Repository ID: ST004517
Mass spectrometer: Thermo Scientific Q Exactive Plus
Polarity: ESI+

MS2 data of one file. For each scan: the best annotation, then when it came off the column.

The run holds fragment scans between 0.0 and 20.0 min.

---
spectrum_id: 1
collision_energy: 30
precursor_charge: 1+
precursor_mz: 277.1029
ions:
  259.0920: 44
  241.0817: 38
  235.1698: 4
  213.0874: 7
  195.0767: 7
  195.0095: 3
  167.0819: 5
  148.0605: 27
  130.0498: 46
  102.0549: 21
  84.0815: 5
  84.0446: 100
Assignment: Likely formula C10H16N2O7 ([M+H]+, ion C10H17N2O7+). tR 1.2 min.
Chance of each structure for C10H16N2O7 [M+H]+: Glu-glu, NC(CCC(=O)O)C(=O)NC(CCC(=O)O)C(=O)O (19%) | .gamma.-Glutamyl-L-glutamic Acid, NC(CCC(=O)NC(CCC(=O)O)C(=O)O)C(=O)O (4%) | not listed (77%)
Assigned peaks: m/z 84.0446 C4H6NO+ (C6H11NO6 lost) | m/z 84.0815 C5H10N+ (C5H7NO7 lost) | m/z 102.0549 C4H8NO2+ (C6H9NO5 lost) | m/z 130.0498 C5H8NO3+ (C5H9NO4 lost) | m/z 148.0605 C5H10NO4+ (C5H7NO3 lost) | m/z 167.0819 C8H11N2O2+ (C2H6O5 lost) | m/z 195.0767 C9H11N2O3+ (CH6O4 lost) | m/z 213.0874 C9H13N2O4+ (CH2O2 + H2O lost) | m/z 241.0817 C10H13N2O5+ (2 H2O lost) | m/z 259.0920 C10H15N2O6+ (H2O lost)

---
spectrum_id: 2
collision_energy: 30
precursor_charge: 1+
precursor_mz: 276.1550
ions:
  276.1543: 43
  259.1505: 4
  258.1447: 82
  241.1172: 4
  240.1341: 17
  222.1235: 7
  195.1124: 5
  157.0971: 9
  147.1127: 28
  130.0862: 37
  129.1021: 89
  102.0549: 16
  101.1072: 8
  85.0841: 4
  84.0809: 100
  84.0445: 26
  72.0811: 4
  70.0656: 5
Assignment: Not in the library, but it fragments like Alpha-Aspartyl-lysine (NCCCCC(NC(=O)C(N)CC(=O)O)C(=O)O) offset by +14.0157 = +CH2. (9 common, 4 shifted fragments) So [M+H]+ of C11H21N3O5. The link is tentative. tR 0.7 min.
Assigned peaks: m/z 84.0809 C5H10N+ (C6H12N2O5 lost) | m/z 101.1072 C5H13N2+ (C6H9NO5 lost) | m/z 102.0549 C4H8NO2+ (C7H14N2O3 lost) | m/z 129.1021 C6H13N2O+ (C5H9NO4 lost) | m/z 130.0862 C6H12NO2+ (C5H10N2O3 lost) | m/z 147.1127 C6H15N2O2+ (C5H7NO3 lost) | m/z 157.0971 C7H13N2O2+ (C4H9NO3 lost) | m/z 240.1341 C11H18N3O3+ (2 H2O lost) | m/z 258.1447 C11H20N3O4+ (H2O lost) | m/z 276.1543 C11H22N3O5+ (precursor)

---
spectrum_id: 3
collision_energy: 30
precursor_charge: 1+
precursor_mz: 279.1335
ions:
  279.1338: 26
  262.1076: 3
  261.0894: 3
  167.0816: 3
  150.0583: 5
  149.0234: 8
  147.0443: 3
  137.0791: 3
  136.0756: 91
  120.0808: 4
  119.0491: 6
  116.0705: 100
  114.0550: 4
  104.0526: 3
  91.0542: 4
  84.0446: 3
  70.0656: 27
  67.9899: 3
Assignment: Likely formula C14H18N2O4 ([M+H]+, ion C14H19N2O4+). Likely class: Carboxylic acids and derivatives. tR 0.9 min.
Chance of each structure for C14H18N2O4 [M+H]+: tyrosyl-proline, NC(Cc1ccc(O)cc1)C(=O)N1CCCC1C(=O)O (30%) | not listed (70%)
Assigned peaks: m/z 70.0656 C4H8N+ | m/z 91.0542 C7H7+ (C7H12N2O4 lost) | m/z 114.0550 C5H8NO2+ (C9H11NO2 lost) | m/z 116.0705 C5H10NO2+ (C9H9NO2 lost) | m/z 119.0491 C8H7O+ (C6H12N2O3 lost) | m/z 120.0808 C8H10N+ (C6H9NO4 lost) | m/z 136.0756 C8H10NO+ (C6H9NO3 lost) | m/z 149.0234 C8H5O3+ (C6H14N2O lost) | m/z 279.1338 C14H19N2O4+ (precursor)

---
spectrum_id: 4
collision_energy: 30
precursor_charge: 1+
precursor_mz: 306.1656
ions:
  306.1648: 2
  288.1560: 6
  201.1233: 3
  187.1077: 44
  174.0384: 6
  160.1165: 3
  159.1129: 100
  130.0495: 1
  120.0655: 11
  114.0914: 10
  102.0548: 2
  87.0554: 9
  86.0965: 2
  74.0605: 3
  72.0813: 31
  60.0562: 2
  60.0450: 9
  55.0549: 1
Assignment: Likely formula C12H23N3O6 ([M+H]+, ion C12H24N3O6+). Likely class: Carboxylic acids and derivatives. tR 1.4 min.
Chance of each structure for C12H23N3O6 [M+H]+: Ser-Val-Thr, CC(C)C(NC(=O)C(N)CO)C(=O)NC(C(=O)O)C(C)O (25%) | not listed (75%)
Assigned peaks: m/z 60.0450 C2H6NO+ | m/z 72.0813 C4H10N+ | m/z 87.0554 C3H7N2O+ | m/z 114.0914 C6H12NO+ (C6H12N2O5 lost) | m/z 120.0655 C4H10NO3+ (C8H14N2O3 lost) | m/z 159.1129 C7H15N2O2+ (C5H9NO4 lost) | m/z 187.1077 C8H15N2O3+ (C4H9NO3 lost) | m/z 288.1560 C12H22N3O5+ (H2O lost) | m/z 306.1648 C12H24N3O6+ (precursor)

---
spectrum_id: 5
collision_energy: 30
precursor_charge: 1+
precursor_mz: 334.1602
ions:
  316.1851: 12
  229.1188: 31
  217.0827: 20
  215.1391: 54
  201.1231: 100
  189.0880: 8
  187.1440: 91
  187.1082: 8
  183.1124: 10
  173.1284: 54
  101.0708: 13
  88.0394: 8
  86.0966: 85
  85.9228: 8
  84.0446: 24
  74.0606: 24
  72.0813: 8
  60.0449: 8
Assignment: Likely formula C13H23N3O7 ([M+H]+, ion C13H24N3O7+). tR 1.0 min.
Assigned peaks: m/z 60.0449 C2H6NO+ | m/z 72.0813 C4H10N+ | m/z 74.0606 C3H8NO+ | m/z 84.0446 C4H6NO+ | m/z 86.0966 C5H12N+ | m/z 88.0394 C3H6NO2+ | m/z 101.0708 C4H9N2O+ | m/z 173.1284 C8H17N2O2+ (C5H7NO5 lost) | m/z 183.1124 C9H15N2O2+ (C4H9NO5 lost) | m/z 187.1082 C8H15N2O3+ (C5H9NO4 lost) | m/z 187.1440 C9H19N2O2+ (C4H5NO5 lost) | m/z 201.1231 C9H17N2O3+ (C4H7NO4 lost) | m/z 215.1391 C10H19N2O3+ (C3H5NO4 lost) | m/z 217.0827 C8H13N2O5+ (C5H11NO2 lost) | m/z 229.1188 C10H17N2O4+ (C3H7NO3 lost)

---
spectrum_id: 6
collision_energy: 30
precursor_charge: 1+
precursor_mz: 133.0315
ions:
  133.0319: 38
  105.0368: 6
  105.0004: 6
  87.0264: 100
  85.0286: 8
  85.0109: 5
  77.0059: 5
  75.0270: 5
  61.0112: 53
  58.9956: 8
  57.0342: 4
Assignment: The ion is C5H9O2S+. Likely class: Lactones. tR 1.3 min.
Assigned peaks: m/z 57.0342 C3H5O+ (C2H4OS lost) | m/z 58.9956 C2H3S+ (C3H6O2 lost) | m/z 61.0112 C2H5S+ (C3H4O2 lost) | m/z 75.0270 C3H7S+ (C2H2O2 lost) | m/z 77.0059 C2H5OS+ (C3H4O lost) | m/z 85.0109 C4H5S+ (CH4O2 lost) | m/z 85.0286 C4H5O2+ (CH4S lost) | m/z 87.0264 C4H7S+ (CH2O2 lost) | m/z 105.0004 C3H5O2S+ (C2H4 lost) | m/z 105.0368 C4H9OS+ (CO lost) | m/z 133.0319 C5H9O2S+ (precursor)

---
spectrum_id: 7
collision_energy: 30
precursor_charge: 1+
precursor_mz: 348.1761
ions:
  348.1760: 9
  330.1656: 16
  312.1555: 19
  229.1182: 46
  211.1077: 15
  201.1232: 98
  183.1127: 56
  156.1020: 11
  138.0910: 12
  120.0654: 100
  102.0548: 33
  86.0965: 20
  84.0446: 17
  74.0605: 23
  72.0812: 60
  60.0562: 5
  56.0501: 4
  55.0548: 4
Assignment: Likely formula C14H25N3O7 ([M+H]+, ion C14H26N3O7+). Likely class: Polypeptides. tR 1.4 min.
Chance of each structure for C14H25N3O7 [M+H]+: Glu-Val-Thr, CC(C)C(NC(=O)C(N)CCC(=O)O)C(=O)NC(C(=O)O)C(C)O (46%) | not listed (54%)
Assigned peaks: m/z 55.0548 C4H7+ | m/z 56.0501 C3H6N+ | m/z 72.0812 C4H10N+ | m/z 74.0605 C3H8NO+ | m/z 84.0446 C4H6NO+ | m/z 86.0965 C5H12N+ | m/z 102.0548 C4H8NO2+ | m/z 120.0654 C4H10NO3+ | m/z 138.0910 C8H12NO+ | m/z 156.1020 C8H14NO2+ (C6H12N2O5 lost) | m/z 183.1127 C9H15N2O2+ (C5H11NO5 lost) | m/z 201.1232 C9H17N2O3+ (C5H9NO4 lost) | m/z 211.1077 C10H15N2O3+ (C4H11NO4 lost) | m/z 229.1182 C10H17N2O4+ (C4H9NO3 lost) | m/z 312.1555 C14H22N3O5+ (2 H2O lost) | m/z 330.1656 C14H24N3O6+ (H2O lost) | m/z 348.1760 C14H26N3O7+ (precursor)

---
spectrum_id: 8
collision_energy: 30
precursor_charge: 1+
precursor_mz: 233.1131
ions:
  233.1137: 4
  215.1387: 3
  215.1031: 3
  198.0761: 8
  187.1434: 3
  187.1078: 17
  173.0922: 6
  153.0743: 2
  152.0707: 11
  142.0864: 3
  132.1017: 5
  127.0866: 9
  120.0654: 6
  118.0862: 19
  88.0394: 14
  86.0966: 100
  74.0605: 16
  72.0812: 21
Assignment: Likely formula C9H16N2O5 ([M+H]+, ion C9H17N2O5+). tR 1.5 min.
Chance of each structure for C9H16N2O5 [M+H]+: Aspartyl-Valine, CC(C)C(NC(=O)C(N)CC(=O)O)C(=O)O (18%) | not listed (82%)
Assigned peaks: m/z 72.0812 C4H10N+ (C5H7NO5 lost) | m/z 74.0605 C3H8NO+ (C6H9NO4 lost) | m/z 86.0966 C5H12N+ (C4H5NO5 lost) | m/z 88.0394 C3H6NO2+ (C6H11NO3 lost) | m/z 118.0862 C5H12NO2+ (C4H5NO3 lost) | m/z 120.0654 C4H10NO3+ (C5H7NO2 lost) | m/z 127.0866 C6H11N2O+ (C3H6O4 lost) | m/z 132.1017 C6H14NO2+ (C3H3NO3 lost) | m/z 152.0707 C8H10NO2+ (CH7NO3 lost) | m/z 173.0922 C7H13N2O3+ (C2H4O2 lost) | m/z 187.1078 C8H15N2O3+ (CH2O2 lost) | m/z 198.0761 C9H12NO4+ (H2O + NH3 lost) | m/z 233.1137 C9H17N2O5+ (precursor)

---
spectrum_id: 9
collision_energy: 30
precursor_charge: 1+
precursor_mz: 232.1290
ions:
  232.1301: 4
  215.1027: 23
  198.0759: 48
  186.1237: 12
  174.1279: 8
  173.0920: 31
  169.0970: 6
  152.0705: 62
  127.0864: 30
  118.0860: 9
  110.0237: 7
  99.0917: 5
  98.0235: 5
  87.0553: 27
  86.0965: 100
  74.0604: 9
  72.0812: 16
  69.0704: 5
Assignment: Likely formula C9H17N3O4 ([M+H]+, ion C9H18N3O4+). tR 1.4 min.
Chance of each structure for C9H17N3O4 [M+H]+: Asn-Val, CC(C)C(NC(=O)C(N)CC(N)=O)C(=O)O (32%) | not listed (68%)
Assigned peaks: m/z 69.0704 C5H9+ (C4H9N3O4 lost) | m/z 72.0812 C4H10N+ (C5H8N2O4 lost) | m/z 74.0604 C3H8NO+ (C6H10N2O3 lost) | m/z 86.0965 C5H12N+ (C4H6N2O4 lost) | m/z 87.0553 C3H7N2O+ (C6H11NO3 lost) | m/z 98.0235 C4H4NO2+ (C5H14N2O2 lost) | m/z 99.0917 C5H11N2+ (C4H7NO4 lost) | m/z 110.0237 C5H4NO2+ (C4H14N2O2 lost) | m/z 118.0860 C5H12NO2+ (C4H6N2O2 lost) | m/z 127.0864 C6H11N2O+ (C3H7NO3 lost) | m/z 152.0705 C8H10NO2+ (CH8N2O2 lost) | m/z 169.0970 C8H13N2O2+ (CH5NO2 lost) | m/z 173.0920 C7H13N2O3+ (C2H5NO lost) | m/z 186.1237 C8H16N3O2+ (CH2O2 lost) | m/z 215.1027 C9H15N2O4+ (NH3 lost) | m/z 232.1301 C9H18N3O4+ (precursor)

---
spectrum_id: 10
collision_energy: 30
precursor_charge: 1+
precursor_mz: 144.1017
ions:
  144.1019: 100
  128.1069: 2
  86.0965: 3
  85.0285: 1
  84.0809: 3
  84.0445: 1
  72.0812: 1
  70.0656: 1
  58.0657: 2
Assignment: The ion is C7H14NO2+. tR 0.8 min.
Assigned peaks: m/z 58.0657 C3H8N+ (C4H6O2 lost) | m/z 70.0656 C4H8N+ (C3H6O2 lost) | m/z 72.0812 C4H10N+ (C3H4O2 lost) | m/z 84.0445 C4H6NO+ (C3H8O lost) | m/z 84.0809 C5H10N+ (C2H4O2 lost) | m/z 85.0285 C4H5O2+ (C3H9N lost) | m/z 86.0965 C5H12N+ (C2H2O2 lost) | m/z 144.1019 C7H14NO2+ (precursor)

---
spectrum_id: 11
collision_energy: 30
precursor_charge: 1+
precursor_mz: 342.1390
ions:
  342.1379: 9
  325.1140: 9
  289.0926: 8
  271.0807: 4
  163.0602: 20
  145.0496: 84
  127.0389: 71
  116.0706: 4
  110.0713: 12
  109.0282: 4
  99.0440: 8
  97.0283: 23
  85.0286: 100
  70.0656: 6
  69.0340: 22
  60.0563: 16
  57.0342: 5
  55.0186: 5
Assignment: The ion is C12H24NO10+. tR 0.9 min.
Assigned peaks: m/z 55.0186 C3H3O+ | m/z 57.0342 C3H5O+ | m/z 69.0340 C4H5O+ | m/z 85.0286 C4H5O2+ | m/z 97.0283 C5H5O2+ | m/z 99.0440 C5H7O2+ | m/z 109.0282 C6H5O2+ | m/z 127.0389 C6H7O3+ | m/z 145.0496 C6H9O4+ (C6H15NO6 lost) | m/z 163.0602 C6H11O5+ (C6H13NO5 lost) | m/z 289.0926 C12H17O8+ (2 H2O + NH3 lost) | m/z 325.1140 C12H21O10+ (NH3 lost) | m/z 342.1379 C12H24NO10+ (precursor)

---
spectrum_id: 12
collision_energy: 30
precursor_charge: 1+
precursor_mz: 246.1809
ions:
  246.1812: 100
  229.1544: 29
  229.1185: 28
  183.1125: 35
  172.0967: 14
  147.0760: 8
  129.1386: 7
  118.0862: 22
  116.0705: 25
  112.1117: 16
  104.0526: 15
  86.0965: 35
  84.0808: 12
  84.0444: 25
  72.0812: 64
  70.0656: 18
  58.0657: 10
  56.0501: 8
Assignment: Likely formula C11H23N3O3 ([M+H]+, ion C11H24N3O3+). Likely class: Carboxylic acids and derivatives. tR 1.0 min.
Chance of each structure for C11H23N3O3 [M+H]+: N8-succinylspermidine, NCCCNCCCCNC(=O)CCC(=O)O (45%) | not listed (55%)
Assigned peaks: m/z 56.0501 C3H6N+ (C8H18N2O3 lost) | m/z 58.0657 C3H8N+ (C8H16N2O3 lost) | m/z 70.0656 C4H8N+ (C7H16N2O3 lost) | m/z 72.0812 C4H10N+ (C7H14N2O3 lost) | m/z 84.0444 C4H6NO+ (C7H18N2O2 lost) | m/z 84.0808 C5H10N+ (C6H14N2O3 lost) | m/z 86.0965 C5H12N+ (C6H12N2O3 lost) | m/z 112.1117 C7H14N+ (C4H10N2O3 lost) | m/z 116.0705 C5H10NO2+ (C6H14N2O lost) | m/z 118.0862 C5H12NO2+ (C6H12N2O lost) | m/z 129.1386 C7H17N2+ (C4H7NO3 lost) | m/z 147.0760 C5H11N2O3+ (C6H13N lost) | m/z 172.0967 C8H14NO3+ (C3H10N2 lost) | m/z 183.1125 C9H15N2O2+ (C2H9NO lost) | m/z 229.1544 C11H21N2O3+ (NH3 lost) | m/z 246.1812 C11H24N3O3+ (precursor)

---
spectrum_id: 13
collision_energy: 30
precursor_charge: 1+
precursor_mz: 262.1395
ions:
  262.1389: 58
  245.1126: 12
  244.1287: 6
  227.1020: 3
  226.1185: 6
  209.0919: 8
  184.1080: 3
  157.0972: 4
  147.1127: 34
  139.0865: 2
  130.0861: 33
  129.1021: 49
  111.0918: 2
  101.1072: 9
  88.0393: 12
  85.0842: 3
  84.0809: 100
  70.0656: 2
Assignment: Likely formula C10H19N3O5 ([M+H]+, ion C10H20N3O5+). tR 0.7 min.
Chance of each structure for C10H19N3O5 [M+H]+: Aspartylysine, NCCCCC(NC(=O)CC(N)C(=O)O)C(=O)O (48%) | Alpha-Aspartyl-lysine, NCCCCC(NC(=O)C(N)CC(=O)O)C(=O)O (3%) | not listed (49%)
Assigned peaks: m/z 84.0809 C5H10N+ (C5H10N2O5 lost) | m/z 88.0393 C3H6NO2+ (C7H14N2O3 lost) | m/z 101.1072 C5H13N2+ (C5H7NO5 lost) | m/z 129.1021 C6H13N2O+ (C4H7NO4 lost) | m/z 130.0861 C6H12NO2+ (C4H8N2O3 lost) | m/z 147.1127 C6H15N2O2+ (C4H5NO3 lost) | m/z 209.0919 C10H13N2O3+ (2 H2O + NH3 lost) | m/z 226.1185 C10H16N3O3+ (2 H2O lost) | m/z 244.1287 C10H18N3O4+ (H2O lost) | m/z 245.1126 C10H17N2O5+ (NH3 lost) | m/z 262.1389 C10H20N3O5+ (precursor)

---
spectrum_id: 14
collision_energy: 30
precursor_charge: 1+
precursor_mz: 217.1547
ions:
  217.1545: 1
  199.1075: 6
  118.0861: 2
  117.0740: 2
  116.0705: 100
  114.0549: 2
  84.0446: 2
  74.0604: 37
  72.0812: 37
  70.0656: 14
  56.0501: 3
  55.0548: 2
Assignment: Likely formula C10H20N2O3 ([M+H]+, ion C10H21N2O3+). tR 1.3 min.
Chance of each structure for C10H20N2O3 [M+H]+: Valylvaline, CC(C)C(N)C(=O)NC(C(=O)O)C(C)C (16%) | not listed (84%)
Assigned peaks: m/z 70.0656 C4H8N+ (C6H13NO3 lost) | m/z 72.0812 C4H10N+ (C6H11NO3 lost) | m/z 74.0604 C3H8NO+ (C7H13NO2 lost) | m/z 116.0705 C5H10NO2+ (C5H11NO lost) | m/z 217.1545 C10H21N2O3+ (precursor)

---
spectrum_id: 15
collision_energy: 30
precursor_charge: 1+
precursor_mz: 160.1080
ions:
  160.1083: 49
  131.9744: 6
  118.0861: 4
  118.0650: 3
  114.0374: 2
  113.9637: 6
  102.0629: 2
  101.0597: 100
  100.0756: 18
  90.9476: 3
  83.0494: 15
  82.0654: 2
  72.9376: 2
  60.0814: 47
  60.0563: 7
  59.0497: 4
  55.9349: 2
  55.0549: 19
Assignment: Likely formula C6H13N3O2 ([M+H]+, ion C6H14N3O2+). tR 1.3 min.
Chance of each structure for C6H13N3O2 [M+H]+: delta-guanidinovaleric acid, N=C(N)NCCCCC(=O)O (38%) | not listed (62%)
Assigned peaks: m/z 55.0549 C4H7+ (C2H7N3O2 lost) | m/z 60.0814 C3H10N+ (C3H4N2O2 lost) | m/z 83.0494 C5H7O+ (CH7N3O lost) | m/z 100.0756 C5H10NO+ (CH4N2O lost) | m/z 101.0597 C5H9O2+ (CH5N3 lost) | m/z 118.0861 C5H12NO2+ (CH2N2 lost) | m/z 160.1083 C6H14N3O2+ (precursor)

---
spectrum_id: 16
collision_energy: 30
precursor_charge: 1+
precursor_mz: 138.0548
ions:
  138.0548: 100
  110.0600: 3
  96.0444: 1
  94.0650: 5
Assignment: The ion is C7H8NO2+. tR 0.8 min.
Assigned peaks: m/z 94.0650 C6H8N+ (CO2 lost) | m/z 96.0444 C5H6NO+ (C2H2O lost) | m/z 110.0600 C6H8NO+ (CO lost) | m/z 138.0548 C7H8NO2+ (precursor)

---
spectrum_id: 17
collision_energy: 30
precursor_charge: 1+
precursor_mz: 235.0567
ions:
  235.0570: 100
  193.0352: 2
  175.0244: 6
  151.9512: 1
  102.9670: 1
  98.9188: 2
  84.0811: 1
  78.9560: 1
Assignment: The ion is C6H13KN4NaO2+. Another ion of the same compound would help confirm this. tR 0.7 min.
Assigned peaks: m/z 84.0811 C5H10N+ (CH3KN3NaO2 lost) | m/z 175.0244 C5H9KN2NaO+ (CH4N2O lost) | m/z 193.0352 C5H11KN2NaO2+ (CH2N2 lost) | m/z 235.0570 C6H13KN4NaO2+ (precursor)

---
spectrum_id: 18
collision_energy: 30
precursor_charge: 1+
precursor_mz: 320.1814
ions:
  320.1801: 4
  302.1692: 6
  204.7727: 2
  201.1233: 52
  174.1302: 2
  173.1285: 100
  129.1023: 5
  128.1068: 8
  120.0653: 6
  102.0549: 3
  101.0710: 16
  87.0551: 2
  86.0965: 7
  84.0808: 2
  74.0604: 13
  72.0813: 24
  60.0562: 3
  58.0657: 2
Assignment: Likely formula C13H25N3O6 ([M+H]+, ion C13H26N3O6+). tR 1.5 min.
Chance of each structure for C13H25N3O6 [M+H]+: Thr-Val-Thr, CC(C)C(NC(=O)C(N)C(C)O)C(=O)NC(C(=O)O)C(C)O (46%) | not listed (54%)
Assigned peaks: m/z 72.0813 C4H10N+ | m/z 74.0604 C3H8NO+ | m/z 86.0965 C5H12N+ | m/z 101.0710 C4H9N2O+ | m/z 120.0653 C4H10NO3+ | m/z 128.1068 C7H14NO+ (C6H12N2O5 lost) | m/z 129.1023 C6H13N2O+ (C7H13NO5 lost) | m/z 173.1285 C8H17N2O2+ (C5H9NO4 lost) | m/z 201.1233 C9H17N2O3+ (C4H9NO3 lost) | m/z 320.1801 C13H26N3O6+ (precursor)

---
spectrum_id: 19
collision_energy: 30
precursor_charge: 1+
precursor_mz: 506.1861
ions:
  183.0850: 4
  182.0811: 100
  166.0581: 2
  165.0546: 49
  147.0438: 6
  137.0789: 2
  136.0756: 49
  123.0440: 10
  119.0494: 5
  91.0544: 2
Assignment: The ion is C21H32NO13+. tR 1.4 min.
Assigned peaks: m/z 119.0494 C8H7O+ | m/z 123.0440 C7H7O2+ | m/z 136.0756 C8H10NO+ | m/z 147.0438 C9H7O2+ | m/z 165.0546 C9H9O3+ | m/z 182.0811 C9H12NO3+

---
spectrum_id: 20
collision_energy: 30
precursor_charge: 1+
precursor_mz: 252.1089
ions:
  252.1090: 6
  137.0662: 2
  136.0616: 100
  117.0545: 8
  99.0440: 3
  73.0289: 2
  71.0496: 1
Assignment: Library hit: Deoxyadenosine; C10H13N5O3; [M+H]+; Nc1ncnc2c1ncn2C1CC(O)C(CO)O1. A positional isomer or stereoisomer could give the same spectrum. Belongs to Purine nucleosides. tR 1.4 min.
Assigned peaks: m/z 71.0496 C4H7O+ (C6H7N5O2 lost) | m/z 73.0289 C3H5O2+ (C7H9N5O lost) | m/z 99.0440 C5H7O2+ (C5H7N5O lost) | m/z 117.0545 C5H9O3+ (*C1CC(O)C(CO)O1) | m/z 136.0616 C5H6N5+ protonated adenine | m/z 252.1090 C10H14N5O3+ (precursor)

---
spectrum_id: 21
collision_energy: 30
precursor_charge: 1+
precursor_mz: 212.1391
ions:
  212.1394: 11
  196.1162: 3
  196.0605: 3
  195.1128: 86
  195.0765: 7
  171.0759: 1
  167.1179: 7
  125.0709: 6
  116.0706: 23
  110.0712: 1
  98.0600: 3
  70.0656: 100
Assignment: The ion is C10H18N3O2+. tR 1.3 min.
Chance of each structure: O=C1C2CCCN2C(=O)C2CCCN12 as [M+NH4]+ (20%) | NCCCC1NC(=O)C2CCCN2C1=O as [M+H]+ (16%) | C=CCC1NC(=O)C2CCCN2C1=O as [M+NH4]+ (4%) | not listed (60%)
Assigned peaks: m/z 70.0656 C4H8N+ (C6H10N2O2 lost) | m/z 116.0706 C5H10NO2+ (C5H8N2 lost) | m/z 125.0709 C6H9N2O+ (C4H9NO lost) | m/z 167.1179 C9H15N2O+ (CH3NO lost) | m/z 195.1128 C10H15N2O2+ (NH3 lost) | m/z 212.1394 C10H18N3O2+ (precursor)

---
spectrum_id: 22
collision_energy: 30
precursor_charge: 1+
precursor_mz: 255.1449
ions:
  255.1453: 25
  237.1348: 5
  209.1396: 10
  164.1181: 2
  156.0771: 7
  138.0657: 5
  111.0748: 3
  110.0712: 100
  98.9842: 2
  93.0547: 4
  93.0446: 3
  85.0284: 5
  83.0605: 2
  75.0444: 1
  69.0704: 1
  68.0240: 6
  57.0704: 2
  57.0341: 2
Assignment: [M+H]+ of C11H18N4O3. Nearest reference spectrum histidyl-dl-valine, CC(C)C(NC(=O)C(N)Cc1c[nH]cn1)C(=O)O; the fit is partial, so an isomer is as likely. Compound class: Organic acids and derivatives / Carboxylic acids and derivatives. tR 1.2 min.
Assigned peaks: m/z 57.0704 C4H9+ (C7H10N4O3 lost) | m/z 69.0704 C5H9+ (C6H10N4O3 lost) | m/z 83.0605 C4H7N2+ (C7H12N2O3 lost) | m/z 85.0284 C4H5O2+ (C7H14N4O lost) | m/z 93.0446 C5H5N2+ (C6H14N2O3 lost) | m/z 110.0712 C5H8N3+ (C6H11NO3 lost) | m/z 138.0657 C6H8N3O+ (C5H11NO2 lost) | m/z 156.0771 C6H10N3O2+ (C5H9NO lost) | m/z 164.1181 C9H14N3+ (C2H5NO3 lost) | m/z 209.1396 C10H17N4O+ (CH2O2 lost) | m/z 237.1348 C11H17N4O2+ (H2O lost) | m/z 255.1453 C11H19N4O3+ (precursor)

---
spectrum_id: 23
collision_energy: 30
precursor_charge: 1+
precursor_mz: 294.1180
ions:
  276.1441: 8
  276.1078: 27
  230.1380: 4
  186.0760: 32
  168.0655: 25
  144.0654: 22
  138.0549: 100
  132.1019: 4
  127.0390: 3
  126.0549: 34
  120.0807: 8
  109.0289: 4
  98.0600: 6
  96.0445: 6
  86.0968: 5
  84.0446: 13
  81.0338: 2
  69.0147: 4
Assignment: [M+H]+, C11H19NO8, CC(=O)NC1C(O)OC(CO)C(O)C1OC(C)C(=O)O, N-Acetylmuramic Acid [level 2]. tR 1.5 min.
Assigned peaks: m/z 81.0338 C5H5O+ | m/z 84.0446 C4H6NO+ | m/z 96.0445 C5H6NO+ (C6H14O7 lost) | m/z 98.0600 C5H8NO+ (C6H12O7 lost) | m/z 109.0289 C6H5O2+ (C5H15NO6 lost) | m/z 126.0549 C6H8NO2+ (C5H12O6 lost) | m/z 127.0390 C6H7O3+ (C5H13NO5 lost) | m/z 138.0549 C7H8NO2+ (C4H12O6 lost) | m/z 144.0654 C6H10NO3+ (C5H10O5 lost) | m/z 168.0655 C8H10NO3+ (C3H10O5 lost) | m/z 186.0760 C8H12NO4+ (C3H8O4 lost) | m/z 276.1078 C11H18NO7+ (H2O lost)

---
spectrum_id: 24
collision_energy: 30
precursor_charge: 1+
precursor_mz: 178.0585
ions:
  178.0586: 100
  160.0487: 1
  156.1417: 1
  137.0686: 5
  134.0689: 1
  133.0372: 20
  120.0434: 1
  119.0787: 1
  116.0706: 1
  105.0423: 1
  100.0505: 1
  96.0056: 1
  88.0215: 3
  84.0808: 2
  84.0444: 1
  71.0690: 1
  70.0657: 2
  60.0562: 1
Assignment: Likely formula C6H9N3O2 ([M+Na]+, ion C6H9N3NaO2+). tR 0.7 min.
Chance of each structure for C6H9N3O2 [M+Na]+: histidine, NC(Cc1c[nH]cn1)C(=O)O (25%) | not listed (75%)
Assigned peaks: m/z 70.0657 C4H8N+ (C2HN2NaO2 lost) | m/z 84.0444 C4H6NO+ (C2H3N2NaO lost) | m/z 96.0056 C2H3NNaO2+ (C4H6N2 lost) | m/z 100.0505 C3H6N3O+ (C3H3NaO lost) | m/z 105.0423 C4H6N2Na+ (C2H3NO2 lost) | m/z 133.0372 C5H6N2NaO+ (CH3NO lost) | m/z 134.0689 C5H9N3Na+ (CO2 lost) | m/z 160.0487 C6H7N3NaO+ (H2O lost) | m/z 178.0586 C6H9N3NaO2+ (precursor)

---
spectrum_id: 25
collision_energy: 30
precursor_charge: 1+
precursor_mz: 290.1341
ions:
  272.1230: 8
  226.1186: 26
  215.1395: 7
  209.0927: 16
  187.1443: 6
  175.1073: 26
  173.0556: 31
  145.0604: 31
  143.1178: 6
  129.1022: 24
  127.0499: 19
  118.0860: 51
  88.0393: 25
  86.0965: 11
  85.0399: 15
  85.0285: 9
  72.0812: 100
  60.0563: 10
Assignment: Likely formula C11H19N3O6 ([M+H]+, ion C11H20N3O6+). tR 1.0 min.
Chance of each structure for C11H19N3O6 [M+H]+: Asp-Gly-Val, CC(C)C(NC(=O)CNC(=O)C(N)CC(=O)O)C(=O)O (25%) | not listed (75%)
Assigned peaks: m/z 72.0812 C4H10N+ | m/z 85.0285 C4H5O2+ | m/z 85.0399 C3H5N2O+ | m/z 86.0965 C5H12N+ | m/z 88.0393 C3H6NO2+ | m/z 118.0860 C5H12NO2+ (C6H8N2O4 lost) | m/z 127.0499 C5H7N2O2+ (C6H13NO4 lost) | m/z 129.1022 C6H13N2O+ (C5H7NO5 lost) | m/z 143.1178 C7H15N2O+ (C4H5NO5 lost) | m/z 145.0604 C5H9N2O3+ (C6H11NO3 lost) | m/z 173.0556 C6H9N2O4+ (C5H11NO2 lost) | m/z 175.1073 C7H15N2O3+ (C4H5NO3 lost) | m/z 187.1443 C9H19N2O2+ (C2HNO4 lost) | m/z 209.0927 C10H13N2O3+ (CH7NO3 lost) | m/z 215.1395 C10H19N2O3+ (CHNO3 lost) | m/z 226.1186 C10H16N3O3+ (CH2O2 + H2O lost) | m/z 272.1230 C11H18N3O5+ (H2O lost)

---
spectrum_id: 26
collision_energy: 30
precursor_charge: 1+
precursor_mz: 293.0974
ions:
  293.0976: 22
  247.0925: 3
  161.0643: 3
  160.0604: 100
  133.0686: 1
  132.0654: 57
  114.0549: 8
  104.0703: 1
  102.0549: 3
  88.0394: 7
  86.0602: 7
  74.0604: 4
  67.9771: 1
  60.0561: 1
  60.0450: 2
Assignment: EDTA, C10H16N2O8, [M+H]+, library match (level 2). SMILES O=C(O)CN(CCN(CC(=O)O)CC(=O)O)CC(=O)O. Belongs to Carboxylic acids and derivatives. tR 0.8 min.
Assigned peaks: m/z 60.0450 C2H6NO+ | m/z 74.0604 C3H8NO+ | m/z 86.0602 C4H8NO+ | m/z 88.0394 C3H6NO2+ | m/z 102.0549 C4H8NO2+ (C6H9NO6 lost) | m/z 104.0703 C4H10NO2+ (C6H7NO6 lost) | m/z 114.0549 C5H8NO2+ (C5H9NO6 lost) | m/z 132.0654 C5H10NO3+ (C5H7NO5 lost) | m/z 160.0604 C6H10NO4+ (*CCN(CC(=O)O)CC(=O)O) | m/z 247.0925 C9H15N2O6+ (CH2O2 lost) | m/z 293.0976 C10H17N2O8+ (precursor)

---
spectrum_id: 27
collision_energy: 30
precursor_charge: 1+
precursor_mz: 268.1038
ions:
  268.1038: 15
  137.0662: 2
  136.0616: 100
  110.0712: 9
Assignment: The ion is C10H14N5O4+. tR 1.3 min.
Chance of each structure for C10H13N5O4 [M+H]+: 2-(hydroxymethyl)-5-(2-imino-1H-purin-9-yl)oxolane-3,4-diol, N=c1nc2c(c[nH]1)ncn2C1OC(CO)C(O)C1O (12%) | Adenosine, Nc1ncnc2c1ncn2C1OC(CO)C(O)C1O (5%) | 2-(6-aminopurin-9-yl)-5-methoxyoxolane-3,4-diol, COC1OC(n2cnc3c(N)ncnc32)C(O)C1O (5%) | not listed (78%)
Assigned peaks: m/z 110.0712 C5H8N3+ (C5H6N2O4 lost) | m/z 136.0616 C5H6N5+ (C5H8O4 lost) | m/z 268.1038 C10H14N5O4+ (precursor)
